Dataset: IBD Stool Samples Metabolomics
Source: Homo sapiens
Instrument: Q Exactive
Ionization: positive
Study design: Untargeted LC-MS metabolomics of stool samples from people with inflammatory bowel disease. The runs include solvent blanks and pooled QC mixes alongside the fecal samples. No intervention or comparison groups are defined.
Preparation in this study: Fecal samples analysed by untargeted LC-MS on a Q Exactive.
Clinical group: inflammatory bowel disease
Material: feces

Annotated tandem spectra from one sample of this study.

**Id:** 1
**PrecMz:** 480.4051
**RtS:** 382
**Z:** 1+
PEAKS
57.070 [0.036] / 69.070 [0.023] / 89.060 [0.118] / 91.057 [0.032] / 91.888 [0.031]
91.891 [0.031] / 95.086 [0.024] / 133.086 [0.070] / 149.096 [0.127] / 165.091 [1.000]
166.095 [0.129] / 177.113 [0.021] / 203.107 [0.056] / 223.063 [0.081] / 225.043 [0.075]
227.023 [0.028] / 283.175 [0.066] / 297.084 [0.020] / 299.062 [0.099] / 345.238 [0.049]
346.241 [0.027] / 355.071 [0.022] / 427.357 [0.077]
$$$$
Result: Ion C29H54NO4+, likely [M+NH4]+ of C29H50O4; structure open. Likely class: Prenol lipids.
Fragment ions: 427.357 = C29H47O2+ (loss of 2 H2O + NH3); 203.107 = C13H15O2+; 165.091 = C10H13O2+; 149.096 = C10H13O+
Ranked candidates for C29H50O4 [M+NH4]+: Cc1c(C)c2c(c(C)c1O)CC(O)C(C)(CCCC(C)CCCC(C)CCCC(C)CO)O2 (in silico) (7%); Cc1c(C)c2c(c(C)c1O)CCC(C)(CCCC(C)CC(O)CC(C)CCCC(C)(C)O)O2 (5%); Cc1c(C)c2c(c(C)c1O)CC(OO)C(C)(CCCC(C)CCCC(C)CCCC(C)C)O2 (4%); Cc1c(C)c2c(c(C)c1O)CCC(C)(CCCC(C)CCCC(C)(O)CCCC(C)(C)O)O2 (4%); none of these (80%)

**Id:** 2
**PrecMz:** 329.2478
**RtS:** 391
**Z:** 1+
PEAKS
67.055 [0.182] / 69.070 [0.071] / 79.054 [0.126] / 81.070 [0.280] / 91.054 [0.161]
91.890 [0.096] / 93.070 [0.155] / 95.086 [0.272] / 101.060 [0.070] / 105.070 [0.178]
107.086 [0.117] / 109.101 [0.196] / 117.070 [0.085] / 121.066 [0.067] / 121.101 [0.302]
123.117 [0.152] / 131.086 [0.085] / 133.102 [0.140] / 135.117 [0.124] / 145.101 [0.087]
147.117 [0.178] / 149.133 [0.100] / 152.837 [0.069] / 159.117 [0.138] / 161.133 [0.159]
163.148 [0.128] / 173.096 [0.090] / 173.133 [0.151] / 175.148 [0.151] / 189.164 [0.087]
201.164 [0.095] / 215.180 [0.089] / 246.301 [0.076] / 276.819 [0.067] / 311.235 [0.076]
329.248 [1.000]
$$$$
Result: The ion is C22H33O2+.
Fragment ions: 329.248 = C22H33O2+ (precursor); 215.180 = C16H23+ (loss of C6H10O2); 201.164 = C15H21+ (loss of C7H12O2); 189.164 = C14H21+ (loss of C8H12O2); 175.148 = C13H19+ (loss of C9H14O2); 173.133 = C13H17+ (loss of C9H16O2); 173.096 = C12H13O+ (loss of C10H20O); 163.148 = C12H19+ (loss of C10H14O2); 161.133 = C12H17+ (loss of C10H16O2); 159.117 = C12H15+ (loss of C10H18O2); 149.133 = C11H17+ (loss of C11H16O2); 147.117 = C11H15+ (loss of C11H18O2); 145.101 = C11H13+ (loss of C11H20O2); 135.117 = C10H15+ (loss of C12H18O2); 133.102 = C10H13+ (loss of C12H20O2); 131.086 = C10H11+ (loss of C12H22O2); 123.117 = C9H15+; 121.101 = C9H13+; 121.066 = C8H9O+; 117.070 = C9H9+; 109.101 = C8H13+; 107.086 = C8H11+; 105.070 = C8H9+; 101.060 = C5H9O2+; 95.086 = C7H11+; 93.070 = C7H9+; 91.054 = C7H7+; 81.070 = C6H9+; 79.054 = C6H7+; 69.070 = C5H9+; 67.055 = C5H7+

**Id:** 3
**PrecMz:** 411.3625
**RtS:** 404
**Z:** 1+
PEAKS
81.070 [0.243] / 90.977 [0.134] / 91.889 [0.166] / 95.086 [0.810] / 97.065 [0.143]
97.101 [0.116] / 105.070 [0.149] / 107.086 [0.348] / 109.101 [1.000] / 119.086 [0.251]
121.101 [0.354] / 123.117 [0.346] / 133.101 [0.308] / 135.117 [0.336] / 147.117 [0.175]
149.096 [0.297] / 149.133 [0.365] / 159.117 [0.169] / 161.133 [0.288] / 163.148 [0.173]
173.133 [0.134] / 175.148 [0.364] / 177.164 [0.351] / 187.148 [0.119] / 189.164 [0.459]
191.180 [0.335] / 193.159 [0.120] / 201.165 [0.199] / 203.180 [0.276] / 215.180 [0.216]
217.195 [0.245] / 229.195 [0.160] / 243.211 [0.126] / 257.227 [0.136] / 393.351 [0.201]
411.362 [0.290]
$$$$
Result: The ion is C29H47O+.
Fragment ions: 411.362 = C29H47O+ (precursor); 393.351 = C29H45+ (loss of H2O); 257.227 = C19H29+ (loss of C10H18O); 243.211 = C18H27+ (loss of C11H20O); 229.195 = C17H25+ (loss of C12H22O); 217.195 = C16H25+ (loss of C13H22O); 215.180 = C16H23+ (loss of C13H24O); 203.180 = C15H23+; 201.165 = C15H21+; 193.159 = C13H21O+; 191.180 = C14H23+; 189.164 = C14H21+; 187.148 = C14H19+; 177.164 = C13H21+; 175.148 = C13H19+; 173.133 = C13H17+; 163.148 = C12H19+; 161.133 = C12H17+; 159.117 = C12H15+; 149.133 = C11H17+; 149.096 = C10H13O+; 147.117 = C11H15+; 135.117 = C10H15+; 133.101 = C10H13+; 123.117 = C9H15+; 121.101 = C9H13+; 119.086 = C9H11+; 109.101 = C8H13+; 107.086 = C8H11+; 105.070 = C8H9+; 97.101 = C7H13+; 97.065 = C6H9O+; 95.086 = C7H11+; 81.070 = C6H9+

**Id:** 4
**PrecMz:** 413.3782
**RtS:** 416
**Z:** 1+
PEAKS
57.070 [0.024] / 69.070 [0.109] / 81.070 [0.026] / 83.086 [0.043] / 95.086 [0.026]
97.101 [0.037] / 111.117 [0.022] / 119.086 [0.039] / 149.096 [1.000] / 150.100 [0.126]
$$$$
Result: The ion is C29H49O+. Likely class: Prenol lipids.
Fragment ions: 149.096 = C10H13O+; 83.086 = C6H11+; 69.070 = C5H9+

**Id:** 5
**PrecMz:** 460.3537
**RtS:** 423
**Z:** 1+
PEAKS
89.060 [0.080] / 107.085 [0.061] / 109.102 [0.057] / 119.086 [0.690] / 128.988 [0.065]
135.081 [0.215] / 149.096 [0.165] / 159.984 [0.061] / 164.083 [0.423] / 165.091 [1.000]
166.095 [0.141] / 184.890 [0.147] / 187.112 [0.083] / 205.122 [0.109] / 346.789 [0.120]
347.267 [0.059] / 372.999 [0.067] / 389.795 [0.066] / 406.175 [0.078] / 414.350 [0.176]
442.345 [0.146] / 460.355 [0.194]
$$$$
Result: Best formula C27H45N3O3 as [M+H]+; not identified further.
Fragment ions: 460.355 = C27H46N3O3+ (precursor); 442.345 = C27H44N3O2+ (loss of H2O); 205.122 = C13H17O2+; 187.112 = C13H15O+; 165.091 = C10H13O2+; 164.083 = C10H12O2+•; 149.096 = C10H13O+; 135.081 = C9H11O+; 119.086 = C9H11+; 109.102 = C8H13+; 107.085 = C8H11+
